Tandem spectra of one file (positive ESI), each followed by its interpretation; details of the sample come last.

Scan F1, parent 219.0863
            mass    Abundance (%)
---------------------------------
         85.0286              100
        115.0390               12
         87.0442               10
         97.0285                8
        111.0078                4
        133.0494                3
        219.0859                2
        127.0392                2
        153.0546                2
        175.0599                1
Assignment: Ion formula C9H15O6+; adduct and structure open. (p = 0.99). Eluted at 5.0 min.
Annotated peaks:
- 219.0859 = C9H15O6+ precursor
- 115.0390 = C5H7O3+
- 111.0078 = C5H3O3+
- 97.0285 = C5H5O2+
- 87.0442 = C4H7O2+
- 85.0286 = C4H5O2+

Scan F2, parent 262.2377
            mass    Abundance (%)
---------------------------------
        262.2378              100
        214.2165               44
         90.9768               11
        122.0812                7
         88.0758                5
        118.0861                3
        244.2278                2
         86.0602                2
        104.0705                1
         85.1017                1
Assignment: Tentative composition C14H32NO3+. (p = 0.69). Eluted at 7.5 min.
Annotated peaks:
- 262.2378 = C14H32NO3+ precursor
- 244.2278 = C14H30NO2+ loss of H2O
- 214.2165 = C13H28NO+ loss of CH4O2
- 122.0812 = C4H12NO3+
- 118.0861 = C5H12NO2+
- 88.0758 = C4H10NO+

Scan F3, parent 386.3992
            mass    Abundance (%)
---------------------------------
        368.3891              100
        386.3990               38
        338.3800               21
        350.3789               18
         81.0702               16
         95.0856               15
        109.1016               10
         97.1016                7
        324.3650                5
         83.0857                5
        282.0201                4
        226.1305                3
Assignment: Ion C24H52NO2+, likely [M+H]+ of C24H51NO2; structure open. (p = 0.99). Eluted at 10.0 min.
Annotated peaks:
- 386.3990 = C24H52NO2+ precursor
- 368.3891 = C24H50NO+ loss of H2O
- 350.3789 = C24H48N+ loss of 2 H2O
- 109.1016 = C8H13+
- 97.1016 = C7H13+
- 95.0856 = C7H11+
- 83.0857 = C6H11+
- 81.0702 = C6H9+

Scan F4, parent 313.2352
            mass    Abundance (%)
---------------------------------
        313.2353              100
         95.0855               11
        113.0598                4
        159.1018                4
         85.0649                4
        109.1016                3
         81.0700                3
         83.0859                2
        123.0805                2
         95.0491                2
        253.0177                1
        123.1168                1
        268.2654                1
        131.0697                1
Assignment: Ion C16H34NaO4+, likely [M+Na]+ of C16H34O4; structure open. Class: Organooxygen compounds. Another ion of the same compound would help confirm this. (p = 0.93). Eluted at 10.4 min.
Annotated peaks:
- 313.2353 = C16H34NaO4+ precursor
- 159.1018 = C8H15O3+
- 131.0697 = C6H11O3+
- 123.1168 = C9H15+
- 123.0805 = C8H11O+
- 113.0598 = C6H9O2+
- 109.1016 = C8H13+
- 95.0855 = C7H11+
- 95.0491 = C6H7O+
- 85.0649 = C5H9O+
- 83.0859 = C6H11+
- 81.0700 = C6H9+

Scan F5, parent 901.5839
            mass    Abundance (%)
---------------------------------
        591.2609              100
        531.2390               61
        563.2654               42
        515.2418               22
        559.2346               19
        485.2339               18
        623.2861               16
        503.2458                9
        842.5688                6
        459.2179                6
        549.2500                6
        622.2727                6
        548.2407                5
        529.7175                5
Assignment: Ion C56H77N4O6+, likely [M+H]+ of C56H76N4O6; structure open. Class: Tetrapyrroles and derivatives. (p = 0.93). Eluted at 12.0 min.
Annotated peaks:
- 623.2861 = C36H39N4O6+
- 591.2609 = C35H35N4O5+
- 563.2654 = C34H35N4O4+
- 559.2346 = C34H31N4O4+
- 549.2500 = C33H33N4O4+
- 531.2390 = C33H31N4O3+

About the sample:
Source given for the study: environmental samples
Mass spectrometer: Q Exactive
Preparation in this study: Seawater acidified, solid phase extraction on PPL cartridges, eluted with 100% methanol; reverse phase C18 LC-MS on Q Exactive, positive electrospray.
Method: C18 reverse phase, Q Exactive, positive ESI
Extract: solid phase extraction (PPL), methanol
Material: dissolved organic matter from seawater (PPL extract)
Data set: Lab ETNP 2017 and 2018
Keywords: DOM, marine metabolomes
